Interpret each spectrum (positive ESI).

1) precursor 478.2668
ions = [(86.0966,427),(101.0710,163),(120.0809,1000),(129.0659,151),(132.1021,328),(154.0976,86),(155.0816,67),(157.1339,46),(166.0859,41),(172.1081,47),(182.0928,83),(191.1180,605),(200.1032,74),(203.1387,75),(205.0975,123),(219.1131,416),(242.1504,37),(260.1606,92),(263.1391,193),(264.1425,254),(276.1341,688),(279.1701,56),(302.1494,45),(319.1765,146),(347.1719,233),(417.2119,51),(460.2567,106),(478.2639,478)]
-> Likely formula C23H35N5O6 ([M+H]+, ion C23H36N5O6+). Class: Polypeptides. It comes off at 2.5 min.
Structure candidates for C23H35N5O6 [M+H]+, most likely first: CC(C)CC(NC(=O)C(C)NC(=O)CNC(=O)C(Cc1ccccc1)NC(=O)C(C)N)C(=O)O (in silico) 0.11 | CCC(C)C(NC(=O)C(C)NC(=O)CNC(=O)C(Cc1ccccc1)NC(=O)C(C)N)C(=O)O (in silico) 0.08 | something else 0.81
Peaks: 86.0966: C5H12N+ | 101.0710: C4H9N2O+ | 120.0809: C8H10N+ | 129.0659: C5H9N2O2+ | 132.1021: C6H14NO2+ | 154.0976: C7H12N3O+ | 155.0816: C7H11N2O2+ | 157.1339: C8H17N2O+ | 166.0859: C9H12NO2+ | 172.1081: C7H14N3O2+ | 182.0928: C8H12N3O2+ | 191.1180: C11H15N2O+ | 200.1032: C8H14N3O3+ | 203.1387: C9H19N2O3+ | 205.0975: C11H13N2O2+ | 219.1131: C12H15N2O2+ | 260.1606: C11H22N3O4+ | 263.1391: C14H19N2O3+ | 276.1341: C14H18N3O3+ | 279.1701: C15H23N2O3+ | 302.1494: C16H20N3O3+ | 319.1765: C16H23N4O3+ | 347.1719: C17H23N4O4+ | 417.2119: C21H29N4O5+ (C2H7NO lost) | 460.2567: C23H34N5O5+ (H2O lost) | 478.2639: C23H36N5O6+ (precursor)

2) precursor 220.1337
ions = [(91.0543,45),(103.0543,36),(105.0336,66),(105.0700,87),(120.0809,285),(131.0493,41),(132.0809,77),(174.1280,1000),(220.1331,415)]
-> Composition C13H18NO2+; not identified further. Class: Carboxylic acids and derivatives. It comes off at 2.5 min.
Peaks: 91.0543: C7H7+ | 105.0336: C7H5O+ | 105.0700: C8H9+ | 120.0809: C8H10N+ | 131.0493: C9H7O+ (C4H11NO lost) | 132.0809: C9H10N+ (C4H8O2 lost) | 174.1280: C12H16N+ (CH2O2 lost) | 220.1331: C13H18NO2+ (precursor)

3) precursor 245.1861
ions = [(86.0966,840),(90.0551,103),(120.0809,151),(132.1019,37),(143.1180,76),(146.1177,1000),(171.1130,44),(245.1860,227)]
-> Composition C12H25N2O3+; not identified further. It comes off at 2.5 min.
Peaks: 86.0966: C5H12N+ | 90.0551: C3H8NO2+ | 120.0809: C8H10N+ | 143.1180: C7H15N2O+ | 146.1177: C7H16NO2+ (C5H9NO lost) | 171.1130: C8H15N2O2+ (C4H10O lost) | 245.1860: C12H25N2O3+ (precursor)

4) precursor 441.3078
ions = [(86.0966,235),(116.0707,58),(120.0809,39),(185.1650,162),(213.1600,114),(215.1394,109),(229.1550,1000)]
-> Likely formula C22H40N4O5 ([M+H]+, ion C22H41N4O5+). It comes off at 2.5 min.
Peaks: 86.0966: C5H12N+ | 116.0707: C5H10NO2+ | 185.1650: C10H21N2O+ | 213.1600: C11H21N2O2+ | 215.1394: C10H19N2O3+ | 229.1550: C11H21N2O3+

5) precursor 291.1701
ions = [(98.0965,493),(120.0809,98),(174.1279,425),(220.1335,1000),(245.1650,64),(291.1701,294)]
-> Composition C16H23N2O3+; not identified further. Class: Carboxylic acids and derivatives. It comes off at 2.6 min.
Peaks: 98.0965: C6H12N+ | 120.0809: C8H10N+ | 174.1279: C12H16N+ | 220.1335: C13H18NO2+ (C3H5NO lost) | 245.1650: C15H21N2O+ (CH2O2 lost) | 291.1701: C16H23N2O3+ (precursor)

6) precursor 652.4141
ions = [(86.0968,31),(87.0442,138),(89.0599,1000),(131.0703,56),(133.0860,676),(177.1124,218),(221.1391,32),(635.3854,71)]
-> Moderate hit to HO-PEG14-OH, C(COCCO)OCCOCCOCCOCCOCCOCCOCCOCCOCCOCCOCCOCCO; C28H58O15 as [M+NH4]+. The formula is firmer than the structure. It comes off at 2.6 min.
Peaks: 87.0442: C4H7O2+ | 89.0599: C4H9O2+ | 131.0703: C6H11O3+ | 133.0860: C6H13O3+ | 177.1124: C8H17O4+ | 221.1391: C10H21O5+ | 635.3854: C28H59O15+ (NH3 lost)

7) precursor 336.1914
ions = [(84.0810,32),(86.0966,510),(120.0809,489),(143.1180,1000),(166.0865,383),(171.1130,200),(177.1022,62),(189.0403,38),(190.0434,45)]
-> Likely formula C17H25N3O4 ([M+H]+, ion C17H26N3O4+). It comes off at 2.6 min.
Structure candidates for C17H25N3O4 [M+H]+, most likely first: Gly-Leu-Phe, CC(C)CC(NC(=O)CN)C(=O)NC(Cc1ccccc1)C(=O)O 0.20 | Leu-Gly-Phe, CC(C)CC(N)C(=O)NCC(=O)NC(Cc1ccccc1)C(=O)O 0.05 | Val-Ala-Phe, CC(NC(=O)C(N)C(C)C)C(=O)NC(Cc1ccccc1)C(=O)O 0.04 | something else 0.71
Peaks: 86.0966: C5H12N+ | 120.0809: C8H10N+ | 143.1180: C7H15N2O+ | 166.0865: C9H12NO2+ | 171.1130: C8H15N2O2+ | 177.1022: C10H13N2O+

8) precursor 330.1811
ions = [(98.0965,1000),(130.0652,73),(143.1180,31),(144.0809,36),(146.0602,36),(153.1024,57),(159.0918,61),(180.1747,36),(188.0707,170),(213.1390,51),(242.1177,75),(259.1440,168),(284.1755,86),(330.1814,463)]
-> Tentative composition C18H24N3O3+. Another ion of the same compound would help confirm this. It comes off at 2.6 min.
Peaks: 98.0965: C6H12N+ | 130.0652: C9H8N+ | 153.1024: C8H13N2O+ | 159.0918: C10H11N2+ | 188.0707: C11H10NO2+ | 213.1390: C14H17N2+ | 242.1177: C15H16NO2+ (C3H8N2O lost) | 259.1440: C15H19N2O2+ (C3H5NO lost) | 284.1755: C17H22N3O+ (CH2O2 lost) | 330.1814: C18H24N3O3+ (precursor)

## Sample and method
Source: Amycolatopsis
Acquired on: Q-Exactive
Preparation in this study: Cell culture extracts analysed by LC-MS/MS on a Q-Exactive instrument.
Study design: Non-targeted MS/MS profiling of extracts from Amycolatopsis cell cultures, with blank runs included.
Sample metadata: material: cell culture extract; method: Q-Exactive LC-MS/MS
Data set: Amycolatopsis Extracts
